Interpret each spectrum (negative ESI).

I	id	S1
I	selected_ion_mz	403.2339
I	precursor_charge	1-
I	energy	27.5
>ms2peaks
54.0086, 0.9
54.9601, 0.9
57.0344, 1.5
58.0058, 1.7
59.0138, 23.3 "C2H3O2-"
73.0293, 23.0 "C3H5O2-"
83.0504, 1.5
87.0449, 1.2
101.0604, 2.2
109.0656, 2.1
111.0813, 6.7 "C7H11O-"
121.1021, 4.9 "C9H13-"
123.0815, 6.2 "C8H11O-"
139.0764, 12.9 "C8H11O2-"
141.0917, 11.3 "C8H13O2-"
155.1074, 1.6
203.0928, 4.7 "C9H15O5-"
325.0521, 1.1
343.2125, 15.2 "C18H31O6- loss of C2H4O2"
360.0580, 1.1
361.2234, 88.4 "C18H33O7- loss of C2H2O"
403.2338, 100.0 "precursor"
$$$$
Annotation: The ion is C20H35O8-. Confidence 1.00.

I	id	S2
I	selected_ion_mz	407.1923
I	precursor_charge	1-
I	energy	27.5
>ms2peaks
59.0138, 100.0 "C2H3O2-"
71.0135, 1.8
101.0243, 1.5
113.0255, 1.0
119.0348, 1.4
165.0547, 1.2
174.8729, 1.1
347.1700, 3.6
359.1107, 1.2
407.1897, 7.3 "precursor"
$$$$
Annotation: The ion is C18H31O10-. Confidence 0.99.

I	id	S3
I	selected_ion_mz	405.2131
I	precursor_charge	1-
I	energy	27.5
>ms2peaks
56.0060, 2.8
59.0138, 33.5 "C2H3O2-"
61.9881, 5.6
78.9591, 4.2
85.0293, 5.3 "C4H5O2-"
129.0924, 5.5 "C7H13O2-"
157.0877, 3.1
163.0394, 3.5
178.0269, 4.3
193.0512, 3.9
225.1142, 3.6
242.8544, 3.4
273.2072, 13.0 "C15H29O4-"
294.7922, 3.1
301.2022, 100.0 "C16H29O5-"
319.2125, 62.4 "C16H31O6- loss of C3H2O3"
345.2268, 3.6
361.2232, 52.8 "C18H33O7- loss of CO2"
$$$$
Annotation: Tentative composition C19H33O9-. Confidence 0.80.

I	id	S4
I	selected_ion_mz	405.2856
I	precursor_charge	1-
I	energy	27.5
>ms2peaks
52.0730, 3.1
59.0138, 100.0 "C2H3O2-"
337.3388, 3.9
370.3494, 4.2
$$$$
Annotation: The ion is C21H41O7-. Confidence 0.94.

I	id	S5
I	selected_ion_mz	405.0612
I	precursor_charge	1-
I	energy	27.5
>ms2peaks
59.0137, 4.7 "C2H3O2-"
71.0137, 2.3
73.0293, 1.2
93.0344, 6.8 "C6H5O-"
113.0248, 1.3
117.0344, 19.9 "C8H5O-"
155.0498, 4.8 "C11H7O-"
159.0452, 10.4 "C10H7O2-"
161.0239, 2.0
163.0501, 1.2
175.0400, 1.7
199.0400, 40.2 "C12H7O3-"
201.0196, 1.8
203.0343, 5.7
212.8905, 1.3
223.0399, 5.9
241.0507, 5.1 "C14H9O4-"
243.0295, 86.7 "C13H7O5-"
267.0300, 17.0
269.0093, 5.5
285.0405, 29.7 "C15H9O6-"
311.0202, 9.7
363.2040, 1.6
365.1909, 1.2
405.0613, 100.0 "precursor"
$$$$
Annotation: Likely formula C22H14O8 ([M-H]-, ion C22H13O8-). Confidence 0.97.

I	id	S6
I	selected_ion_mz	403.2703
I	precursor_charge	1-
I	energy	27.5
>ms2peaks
69.9781, 3.5
91.0400, 8.2 "C3H7O3-"
127.1130, 4.2 "C8H15O-"
139.1128, 16.8 "C9H15O-"
171.1025, 39.7 "C9H15O3-"
211.1339, 38.1 "C12H19O3-"
229.1448, 21.8 "C12H21O4-"
311.2231, 7.2 "C18H31O4- loss of C3H8O3"
329.2334, 100.0 "C18H33O5- loss of C3H6O2"
$$$$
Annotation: The ion is C21H39O7-. Confidence 1.00.

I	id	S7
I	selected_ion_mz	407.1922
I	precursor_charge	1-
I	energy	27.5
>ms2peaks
59.0138, 100.0 "C2H3O2-"
66.9670, 1.0
238.1360, 1.3
347.1718, 2.3
$$$$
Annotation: Likely formula C18H32O10 ([M-H]-, ion C18H31O10-). Confidence 0.91.

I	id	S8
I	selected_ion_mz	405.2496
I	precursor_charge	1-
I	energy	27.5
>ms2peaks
59.0138, 24.4 "C2H3O2-"
61.9883, 1.9
64.0058, 1.2
73.0293, 10.4 "C3H5O2-"
83.0504, 1.7
87.0453, 1.9
99.0813, 6.5 "C6H11O-"
111.0817, 1.6
123.0811, 2.1
129.0919, 27.5 "C7H13O2-"
139.0764, 3.3
139.1124, 5.9 "C9H15O-"
141.0921, 6.6 "C8H13O2-"
148.9978, 1.4
151.1125, 4.7 "C10H15O-"
167.1076, 5.8 "C10H15O2-"
169.1233, 2.9
187.8501, 1.3
247.2068, 2.7
299.2240, 9.6 "C17H31O4-"
317.2323, 1.7
345.2278, 13.0 "C18H33O6- loss of C2H4O2"
361.2240, 2.8
363.2389, 99.0 "C18H35O7- loss of C2H2O"
363.2843, 3.4
405.2501, 100.0 "precursor"
$$$$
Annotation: The ion is C20H37O8-. Confidence 0.94.

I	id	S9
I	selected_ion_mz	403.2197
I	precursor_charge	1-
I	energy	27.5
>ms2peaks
59.0138, 64.8 "C2H3O2-"
71.0137, 25.0 "C3H3O2-"
73.0295, 8.0 "C3H5O2-"
73.0406, 25.7 "C2H5N2O-"
85.0292, 7.5 "C4H5O2-"
89.0241, 11.6 "C3H5O3-"
96.9598, 10.5
101.0245, 17.4 "C4H5O3-"
103.0512, 55.7 "C3H7N2O2-"
113.0242, 30.9 "C5H5O3-"
116.0717, 73.8 "C5H10NO2-"
119.0351, 4.5 "C4H7O4-"
119.0499, 5.9 "C8H7O-"
129.1028, 36.8 "C6H13N2O-"
137.0969, 11.6 "C9H13O-"
155.0826, 20.1 "C7H11N2O2-"
173.0931, 8.5 "C7H13N2O3-"
186.1251, 9.3 "C8H16N3O2-"
199.0982, 7.2 "C10H15O4-"
228.1714, 100.0 "C11H22N3O2-"
238.0769, 4.7
242.1142, 6.5 "C10H16N3O4-"
285.1928, 39.9 "C13H25N4O3-"
329.1828, 19.3 "C14H25N4O5- loss of C3H6O2"
341.1805, 6.6
343.1147, 10.0
359.1935, 99.7 "C15H27N4O6- loss of C2H4O"
403.2189, 93.1 "precursor"
$$$$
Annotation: The ion is C17H31N4O7-. Confidence 0.99.

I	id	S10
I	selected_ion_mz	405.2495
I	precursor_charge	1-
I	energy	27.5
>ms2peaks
59.0139, 18.5 "C2H3O2-"
61.9884, 9.6
80.9652, 6.2
85.0294, 5.2 "C4H5O2-"
101.0244, 3.8 "C4H5O3-"
113.0246, 4.0 "C5H5O3-"
204.8038, 3.8
243.1960, 31.1 "C14H27O3-"
305.2126, 4.9 "C19H29O3-"
330.9713, 4.2
336.0952, 3.7
405.2481, 100.0 "precursor"
$$$$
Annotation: The ion is C20H37O8-. Confidence 0.95.

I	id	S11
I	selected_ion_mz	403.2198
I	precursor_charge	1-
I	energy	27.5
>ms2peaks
59.0136, 2.0
71.0251, 7.3 "C2H3N2O-"
73.0406, 20.2 "C2H5N2O-"
84.0088, 3.1
85.0408, 2.7
103.0513, 72.9 "C3H7N2O2-"
111.0201, 2.3
112.0761, 2.1
116.0717, 74.1 "C5H10NO2-"
125.0713, 2.2
127.0882, 3.7
129.1032, 38.1 "C6H13N2O-"
138.0561, 7.0 "C7H8NO2-"
155.0824, 22.3 "C7H11N2O2-"
172.1085, 4.3 "C7H14N3O2-"
173.0934, 22.9 "C7H13N2O3-"
186.1250, 7.2 "C8H16N3O2-"
228.1716, 97.4 "C11H22N3O2-"
238.1569, 6.6 "C12H20N3O2-"
242.1153, 13.3 "C10H16N3O4-"
285.1931, 32.5 "C13H25N4O3-"
329.1822, 15.9
359.1940, 91.6 "C15H27N4O6- loss of C2H4O"
403.2199, 100.0 "precursor"
$$$$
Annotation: The ion is C17H31N4O7-. Confidence 0.99.

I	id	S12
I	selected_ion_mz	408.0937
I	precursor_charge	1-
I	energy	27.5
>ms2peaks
57.0722, 1.2
62.0396, 1.3
65.9984, 79.6 "C3NO-"
101.0241, 9.6 "C4H5O3-"
109.0291, 1.4
112.0403, 77.7 "C5H6NO2-"
121.0293, 12.4 "C7H5O2-"
137.0243, 100.0 "C7H5O3-"
145.0142, 2.0
149.0243, 74.5 "C8H5O3-"
216.0302, 36.0 "C11H6NO4-"
219.0309, 3.1
242.0438, 2.2
262.0718, 45.3 "C13H12NO5-"
286.0353, 2.0
289.6820, 1.4
376.0671, 1.7
$$$$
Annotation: Level 4: C18H19NO10 | [M-H]-.

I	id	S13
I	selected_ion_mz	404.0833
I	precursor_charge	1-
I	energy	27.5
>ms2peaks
59.0137, 2.4
61.9883, 100.0
63.0195, 1.1
71.0138, 1.6
87.0088, 1.8
94.9713, 1.4
107.9148, 1.4
123.0085, 1.6
135.0450, 16.1 "C8H7O2-"
138.0317, 1.8
139.0357, 2.5
161.0243, 79.0 "C9H5O3-"
161.0448, 3.9
179.0348, 31.7 "C9H7O4-"
179.0569, 2.7
183.0233, 1.3
202.2486, 1.2
341.0878, 72.0
$$$$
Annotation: Tentative composition C15H18NO12-. Confidence 0.63.

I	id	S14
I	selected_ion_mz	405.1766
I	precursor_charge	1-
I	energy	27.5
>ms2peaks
59.0137, 38.7 "C2H3O2-"
61.9884, 4.4
71.0136, 15.6 "C3H3O2-"
73.0292, 4.4 "C3H5O2-"
85.0291, 4.5 "C4H5O2-"
87.0086, 3.5 "C3H3O3-"
89.0242, 10.0 "C3H5O3-"
101.0242, 6.2 "C4H5O3-"
113.0241, 5.7 "C5H5O3-"
115.0398, 3.5 "C5H7O3-"
119.0343, 4.5 "C4H7O4-"
163.1126, 5.4 "C11H15O-"
167.1075, 3.5 "C10H15O2-"
181.1232, 42.9 "C11H17O2-"
197.1184, 13.6 "C11H17O3-"
225.1136, 21.9 "C12H17O4-"
243.1243, 29.7 "C12H19O5-"
285.1323, 3.8
301.2018, 23.5
312.0675, 3.2
312.1012, 14.2
319.2122, 18.8
327.1239, 11.5
345.2276, 9.5
361.2233, 16.5
363.2327, 11.6
375.1461, 4.3
405.1753, 100.0 "precursor"
$$$$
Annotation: The ion is C18H29O10-. Confidence 0.98.

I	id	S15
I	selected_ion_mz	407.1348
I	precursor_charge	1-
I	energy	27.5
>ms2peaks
59.0138, 100.0 "C2H3O2-"
143.0501, 51.7 "C10H7O-"
182.0217, 4.0
185.7765, 1.0
197.0449, 5.4
221.0686, 1.0
257.2506, 1.2
$$$$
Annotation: The ion is C20H23O9-. Confidence 0.96.
Chance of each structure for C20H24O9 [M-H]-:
  (3,4,5-triacetyloxy-6-phenyloxan-2-yl)methyl acetate, CC(=O)OCC1OC(c2ccccc2)C(OC(C)=O)C(OC(C)=O)C1OC(C)=O (12%)
  not listed (88%)

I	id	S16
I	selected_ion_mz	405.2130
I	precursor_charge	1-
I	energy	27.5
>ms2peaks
55.9833, 1.8
57.0345, 1.6
59.0138, 67.3 "C2H3O2-"
61.9883, 3.0
71.0137, 31.2 "C3H3O2-"
85.0293, 8.7 "C4H5O2-"
87.0089, 1.8
89.0242, 30.6 "C3H5O3-"
101.0244, 20.9 "C4H5O3-"
107.1131, 1.8
113.0242, 13.0 "C5H5O3-"
119.0349, 8.3 "C4H7O4-"
153.0552, 3.5 "C8H9O3-"
153.1284, 7.9 "C10H17O-"
176.0112, 2.5
193.0129, 4.1
199.1327, 3.6
207.0658, 10.7 "C11H11O4-"
208.0374, 15.3 "C10H8O5-•"
223.0619, 11.4
223.1340, 2.5
225.1488, 3.2
301.2019, 1.9
319.2126, 3.3 "C16H31O6- loss of C3H2O3"
361.2237, 3.0 "C18H33O7- loss of CO2"
405.2124, 100.0 "precursor"
$$$$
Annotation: Likely formula C19H34O9 ([M-H]-, ion C19H33O9-). Confidence 0.92.

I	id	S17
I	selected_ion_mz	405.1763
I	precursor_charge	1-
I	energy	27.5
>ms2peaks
52.0795, 1.2
55.0186, 1.7
59.0138, 100.0 "C2H3O2-"
71.0138, 15.8 "C3H3O2-"
73.0294, 19.2 "C3H5O2-"
78.9190, 2.0
83.0137, 5.6 "C4H3O2-"
85.0293, 8.7 "C4H5O2-"
89.0242, 8.9 "C3H5O3-"
99.0088, 1.7
101.0244, 22.6 "C4H5O3-"
113.0242, 9.1 "C5H5O3-"
119.0345, 2.0
139.1129, 1.7
161.0443, 1.8
165.0920, 1.8
171.9064, 1.5
183.1028, 11.1 "C10H15O3-"
201.1122, 2.2
345.1547, 6.9
361.1496, 11.1
363.1658, 14.9 "C16H27O9- loss of C2H2O"
381.2107, 1.5
405.1771, 51.5 "precursor"
$$$$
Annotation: Likely formula C18H30O10 ([M-H]-, ion C18H29O10-). Confidence 0.95.

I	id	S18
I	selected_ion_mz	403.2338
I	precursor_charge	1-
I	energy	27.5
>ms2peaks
57.0344, 1.8
58.0059, 3.1
59.0138, 20.1 "C2H3O2-"
69.0345, 0.9
71.0500, 1.2
73.0294, 15.4 "C3H5O2-"
85.0657, 1.4
95.0503, 1.3
99.0447, 1.0
101.0607, 6.8 "C5H9O2-"
109.0656, 1.0
111.0819, 5.8 "C7H11O-"
115.0769, 1.4
121.1022, 11.1 "C9H13-"
123.0815, 3.7 "C8H11O-"
135.1186, 1.0
139.0764, 8.3 "C8H11O2-"
139.1122, 1.0
141.0918, 8.4 "C8H13O2-"
151.1133, 1.1
173.0820, 1.4
179.1091, 0.9
203.0927, 4.9 "C9H15O5-"
245.1908, 1.8
289.1649, 0.9
343.2131, 16.1 "C18H31O6- loss of C2H4O2"
361.2233, 79.5 "C18H33O7- loss of C2H2O"
403.2336, 100.0 "precursor"
$$$$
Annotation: The ion is C20H35O8-. Confidence 1.00.

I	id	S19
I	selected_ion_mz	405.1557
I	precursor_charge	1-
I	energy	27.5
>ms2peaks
59.0136, 15.3 "C2H3O2-"
61.9883, 17.5
71.0405, 2.5
96.9149, 2.3
122.0375, 4.0
130.0871, 5.0
149.0242, 35.5 "C8H5O3-"
150.0321, 89.7 "C8H6O3-•"
164.0478, 15.3 "C9H8O3-•"
165.0555, 100.0 "C9H9O3-"
172.0968, 3.2
175.0755, 2.9
176.0478, 5.0
179.0342, 5.7
180.0433, 5.0
194.0582, 12.7 "C10H10O4-•"
195.0662, 53.1 "C10H11O4-"
209.0822, 20.2 "C11H13O4-"
209.7956, 2.4
301.2014, 6.0
319.2132, 13.1
342.1900, 3.8
357.1347, 36.1 "C20H21O6- loss of CH4O2"
361.2223, 10.5
$$$$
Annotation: The ion is C21H25O8-. Confidence 1.00.

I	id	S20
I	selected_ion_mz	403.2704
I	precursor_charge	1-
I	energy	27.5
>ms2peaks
59.0138, 6.7 "C2H3O2-"
65.9775, 1.7
78.9589, 16.0
79.9465, 1.5
89.0240, 2.1
91.0398, 7.4 "C3H7O3-"
99.0816, 6.7 "C6H11O-"
127.1128, 7.2 "C8H15O-"
139.1127, 17.8 "C9H15O-"
155.9219, 1.9
167.0107, 3.0
171.1026, 46.2 "C9H15O3-"
183.1392, 3.7
184.7784, 1.8
197.0223, 14.5
211.1341, 38.6 "C12H19O3-"
225.7771, 1.7
228.1571, 1.7
229.1445, 19.2 "C12H21O4-"
293.2126, 3.1
311.2226, 7.5 "C18H31O4- loss of C3H8O3"
324.3851, 1.7
329.2336, 100.0 "C18H33O5- loss of C3H6O2"
$$$$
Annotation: The ion is C21H39O7-. Class: Fatty Acyls. Confidence 1.00.

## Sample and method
Source given for the study: Selaginella moellendorffii
Instrument: Q Exactive
Project: Reference metabolome of Selaginella moellendorffii, several tissues, redundant spectra removed
